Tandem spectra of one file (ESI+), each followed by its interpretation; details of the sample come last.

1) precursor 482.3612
62.0604,5
86.0967,14 [C5H12N+]
104.1071,100 [C5H14NO+]
105.1104,5
125.0001,9 [C2H6O4P+]
184.0735,16 [C5H15NO4P+]
340.2935,15
341.2966,5
482.3600,14 [precursor]
Call: C24H52NO6P, seen as [M+H]+: LPC O-16:0. Retention time: 382 s.

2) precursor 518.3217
86.0966,17 [C5H12N+]
104.1071,100 [C5H14NO+]
146.9818,18 [C2H5NaO4P+]
313.2734,9 [C19H37O3+]
459.2485,41 [C21H41NaO7P+ (C3H9N lost)]
518.3222,8 [precursor]
Call: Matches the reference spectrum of LPC 16:0: C24H50NO7P, ion [M+Na]+. Branching and the place of the chain on the backbone are not determined. Retention time: 376 s.

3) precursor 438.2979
84.0810,10 [C5H10N+]
155.0104,5 [C3H8O5P+]
266.2843,100 [C18H36N+]
267.2877,8
284.2947,43 [C18H38NO+]
364.2615,5 [C18H39NO4P+ (C3H6O2 lost)]
420.2877,17 [C21H43NO5P+ (H2O lost)]
438.2983,17 [precursor]
Call: Lipid LPE O-16:1 (C21H44NO6P, [M+H]+), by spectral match. Retention time: 380 s.

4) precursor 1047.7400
60.0812,4 [C3H10N+]
70.0655,14 [C4H8N+]
72.0810,5 [C4H10N+]
84.0444,4 [C4H6NO+]
84.0811,5 [C5H10N+]
86.0966,29 [C5H12N+]
104.1071,92 [C5H14NO+]
124.9999,8 [C2H6O4P+]
136.0762,5 [C8H10NO+]
184.0735,100 [C5H15NO4P+]
506.3588,5
524.3705,44
Call: The ion is C52H109N2O14P2+. Retention time: 412 s.

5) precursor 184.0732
60.0813,13 [C3H10N+]
86.0966,61 [C5H12N+ (H3PO4 lost)]
98.9844,3 [H4O4P+ (C5H11N lost)]
115.9643,3
118.9676,9
125.0000,42 [C2H6O4P+ (C3H9N lost)]
184.0736,100 [precursor]
Call: The ion is C5H15NO4P+. Retention time: 411 s.

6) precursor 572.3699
86.0966,26 [C5H12N+]
104.1071,100 [C5H14NO+]
146.9824,20 [C2H5NaO4P+]
513.2958,35 [C25H47NaO7P+ (C3H9N lost)]
514.3032,5
572.3711,6 [precursor]
Call: Likely formula C28H56NO7P ([M+Na]+, ion C28H56NNaO7P+). Retention time: 418 s.

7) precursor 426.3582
60.0812,11 [C3H10N+]
85.0286,100 [C4H5O2+]
426.3580,38 [precursor]
Call: The ion is C25H48NO4+. Retention time: 398 s.

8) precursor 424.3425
60.0813,13 [C3H10N+]
69.0703,6 [C5H9+]
81.0701,4 [C6H9+]
83.0858,5 [C6H11+]
85.0286,100 [C4H5O2+]
424.3425,48 [precursor]
Call: The ion is C25H46NO4+. Retention time: 376 s.

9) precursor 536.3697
60.0813,4 [C3H10N+]
86.0967,24 [C5H12N+]
104.1071,83 [C5H14NO+]
118.0183,5
165.0108,4
184.0737,100 [C5H15NO4P+]
536.3679,6 [precursor]
Call: Fragments are those of a lysophosphatidylcholine. Mass fits LPC 19:1, C27H54NO7P, as [M+H]+. Retention time: 399 s.

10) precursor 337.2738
55.0548,21 [C4H7+]
57.0340,18 [C3H5O+]
57.0704,9 [C4H9+]
67.0547,53 [C5H7+]
69.0703,39 [C5H9+]
79.0545,15 [C6H7+]
81.0701,73 [C6H9+]
83.0858,26 [C6H11+]
91.0543,9 [C7H7+]
93.0700,24 [C7H9+]
95.0856,71 [C7H11+]
97.0649,7 [C6H9O+]
97.1013,16 [C7H13+]
105.0698,7 [C8H9+]
107.0856,17 [C8H11+]
109.1014,38 [C8H13+]
121.1013,17 [C9H13+]
123.1171,14 [C9H15+]
133.1016,12 [C10H13+]
135.1169,12 [C10H15+]
147.1168,8 [C11H15+]
337.2739,100 [precursor]
Call: The ion is C21H37O3+. Retention time: 410 s.

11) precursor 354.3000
57.0704,5 [C4H9+]
58.9236,5
69.0704,5 [C5H9+]
79.0209,5
85.9475,4
148.1578,5
179.8254,5
184.0740,5
241.2850,6
280.3009,8 [C19H38N+ (C2H2O3 lost)]
283.8516,5
300.0915,7
308.2950,30 [C20H38NO+ (CH2O2 lost)]
354.3025,100 [precursor]
Call: The ion is C21H40NO3+. Retention time: 415 s.
Chance of each structure for C21H39NO3 [M+H]+: 2-[[(Z)-2-oxononadec-10-enyl]amino]acetic acid, CCCCCCCCC=CCCCCCCCC(=O)CNCC(=O)O: 0.10; none of these: 0.90

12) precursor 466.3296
84.0810,11 [C5H10N+]
155.0107,7 [C3H8O5P+]
294.3156,100 [C20H40N+]
295.3189,10
312.3261,46 [C20H42NO+]
392.2928,5 [C20H43NO4P+ (C3H6O2 lost)]
448.3191,17 [C23H47NO5P+ (H2O lost)]
466.3301,20 [precursor]
Call: Likely formula C23H48NO6P ([M+H]+, ion C23H49NO6P+). Retention time: 417 s.

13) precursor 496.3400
60.0813,5 [C3H10N+]
86.0966,18 [C5H12N+]
104.1070,82 [C5H14NO+]
124.9999,6 [C2H6O4P+]
184.0735,100 [C5H15NO4P+]
478.3297,5 [C24H49NO6P+ (H2O lost)]
496.3401,11 [precursor]
Call: LPC 16:0, C24H50NO7P, [M+H]+; lysophosphatidylcholine by its class-specific fragments. Retention time: 386 s.

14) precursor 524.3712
86.0966,15 [C5H12N+]
104.1071,48 [C5H14NO+]
124.9999,6 [C2H6O4P+]
184.0735,100 [C5H15NO4P+]
524.3723,6 [precursor]
Call: LPC 18:0, C26H54NO7P, [M+H]+; lysophosphatidylcholine by its class-specific fragments. Retention time: 401 s.

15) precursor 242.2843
57.0704,42 [C4H9+]
71.0859,36 [C5H11+]
85.1014,23 [C6H13+]
113.9634,2
131.0856,2
208.8837,19
213.8889,2
224.8776,3
231.9004,13
236.8784,11
242.2843,100 [precursor]
Call: The ion is C16H36N+. Retention time: 377 s.

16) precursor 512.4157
89.0599,100 [C4H9O2+]
133.0861,81 [C6H13O3+]
177.1127,15 [C8H17O4+]
327.2018,30 [C14H31O8+]
451.2522,6
Call: Likely formula C26H54O8 ([M+NH4]+, ion C26H58NO8+). Retention time: 416 s.
Chance of each structure for C26H54O8 [M+NH4]+: Dodecylheptaglycol, CCCCCCCCCCCCOCCOCCOCCOCCOCCOCCOCCO: 0.30; CCCCCCCCCCC(C)OCCOCCOCCOCCOCCOCCOCCO (in silico): 0.05; none of these: 0.65

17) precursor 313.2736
55.0547,3 [C4H7+]
57.0338,9 [C3H5O+]
57.0704,45 [C4H9+]
67.0545,6 [C5H7+]
69.0701,7 [C5H9+]
71.0859,33 [C5H11+]
81.0700,14 [C6H9+]
83.0857,10 [C6H11+]
85.1015,17 [C6H13+]
95.0856,17 [C7H11+]
97.1011,6 [C7H13+]
109.1011,9 [C8H13+]
113.9639,3
186.0187,2
257.2476,2 [C16H33O2+ (C3H4O lost)]
308.9007,3
313.2736,100 [precursor]
Call: The ion is C19H37O3+. Retention time: 393 s.

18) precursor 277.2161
67.0547,17 [C5H7+]
69.0705,13 [C5H9+]
71.0859,13 [C5H11+]
79.0545,31 [C6H7+]
81.0702,39 [C6H9+]
83.0856,10 [C6H11+]
93.0700,71 [C7H9+]
95.0857,29 [C7H11+]
99.0805,11 [C6H11O+]
105.0698,12 [C8H9+]
107.0857,52 [C8H11+]
109.1012,12 [C8H13+]
119.0858,12 [C9H11+]
121.1015,49 [C9H13+]
133.1016,13 [C10H13+]
135.1170,74 [C10H15+]
147.1170,13 [C11H15+]
149.1328,28 [C11H17+]
151.1123,13 [C10H15O+]
161.1329,14 [C12H17+]
235.1699,11 [C15H23O2+ (C3H6 lost)]
277.2162,100 [precursor]
Call: The ion is C18H29O2+. Retention time: 388 s.

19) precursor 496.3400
58.0656,7 [C3H8N+]
86.0967,20 [C5H12N+]
89.0601,13
104.1071,66 [C5H14NO+]
184.0737,100 [C5H15NO4P+]
283.1755,5
355.3206,23 [C22H43O3+]
470.6549,4
496.3370,7 [precursor]
Call: The ion is C24H51NO7P+. Class: Glycerophospholipids. Retention time: 418 s.

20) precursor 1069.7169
86.0966,17 [C5H12N+]
104.1071,100 [C5H14NO+]
146.9819,14 [C2H5NaO4P+]
341.3050,6
487.2802,30
546.3537,32
Call: The ion is C52H108N2NaO14P2+. Class: Glycerophospholipids. Retention time: 411 s.

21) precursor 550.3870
60.0813,6 [C3H10N+]
86.0966,21 [C5H12N+]
104.1071,87 [C5H14NO+]
125.0000,6 [C2H6O4P+]
184.0737,100 [C5H15NO4P+]
532.3764,5 [C28H55NO6P+ (H2O lost)]
550.3860,10 [precursor]
Call: Lipid: LPC 20:1 (C28H56NO7P, [M+H]+). The chain is known only by its carbons and double bonds. Retention time: 418 s.

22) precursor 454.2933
57.0704,15 [C4H9+]
62.0604,28 [C2H8NO+]
71.0859,6 [C5H11+]
85.1015,6 [C6H13+]
155.0105,6 [C3H8O5P+]
282.2790,5 [C18H36NO+]
313.2734,100 [C19H37O3+]
314.2772,6
417.6988,4
Call: LPE 16:0, C21H44NO7P, [M+H]+; lysophosphatidylethanolamine by its class-specific fragments. Retention time: 392 s.

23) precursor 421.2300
63.0750,3
68.0317,3
79.0547,4 [C6H7+]
146.9821,36 [C2H5NaO4P+]
203.0446,5 [C6H13NaO4P+]
221.0356,4
221.0551,8 [C6H15NaO5P+]
321.1446,35 [C12H27NaO6P+]
421.2332,100 [precursor]
Call: Likely formula C18H39O7P ([M+Na]+, ion C18H39NaO7P+). Retention time: 391 s.
Chance of each structure for C18H39O7P [M+Na]+: Tri(butoxyethyl)phosphate, CCCCOCCOP(=O)(OCCOCCCC)OCCOCCCC: 0.17; none of these: 0.83

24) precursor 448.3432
60.0813,25 [C3H10N+]
67.0545,12 [C5H7+]
69.0701,4 [C5H9+]
79.0544,4 [C6H7+]
81.0700,14 [C6H9+]
85.0286,100 [C4H5O2+]
93.0701,11 [C7H9+]
95.0857,14 [C7H11+]
107.0858,8 [C8H11+]
109.1013,4 [C8H13+]
121.1014,5
448.3430,64 [precursor]
Call: Lipid CAR 20:4 (C27H45NO4, [M+H]+), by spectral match. Retention time: 376 s.

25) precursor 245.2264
67.0546,9 [C5H7+]
69.0701,7 [C5H9+]
79.0545,8 [C6H7+]
81.0702,16 [C6H9+]
91.0543,9 [C7H7+]
93.0699,13 [C7H9+]
95.0856,17 [C7H11+]
105.0701,12 [C8H9+]
107.0854,10 [C8H11+]
109.1013,10 [C8H13+]
119.0857,21 [C9H11+]
121.1012,19 [C9H13+]
133.1014,24 [C10H13+]
135.1169,10 [C10H15+]
147.1171,28 [C11H15+ (C7H14 lost)]
149.1328,14 [C11H17+ (C7H12 lost)]
161.1327,21 [C12H17+ (C6H12 lost)]
163.1479,15 [C12H19+ (C6H10 lost)]
175.1487,16 [C13H19+ (C5H10 lost)]
189.1638,8 [C14H21+ (C4H8 lost)]
235.8962,9
245.2266,100 [precursor]
Call: The ion is C18H29+. Retention time: 384 s.

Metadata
Organism: Mus musculus
MS platform: Q Exactive
Study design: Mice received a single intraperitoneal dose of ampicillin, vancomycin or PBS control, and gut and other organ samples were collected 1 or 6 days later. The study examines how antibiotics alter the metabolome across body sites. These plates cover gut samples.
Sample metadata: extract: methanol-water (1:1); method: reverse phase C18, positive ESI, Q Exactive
Title: ABX 3D Mouse Plates 1-16
Keywords: 3DMouse
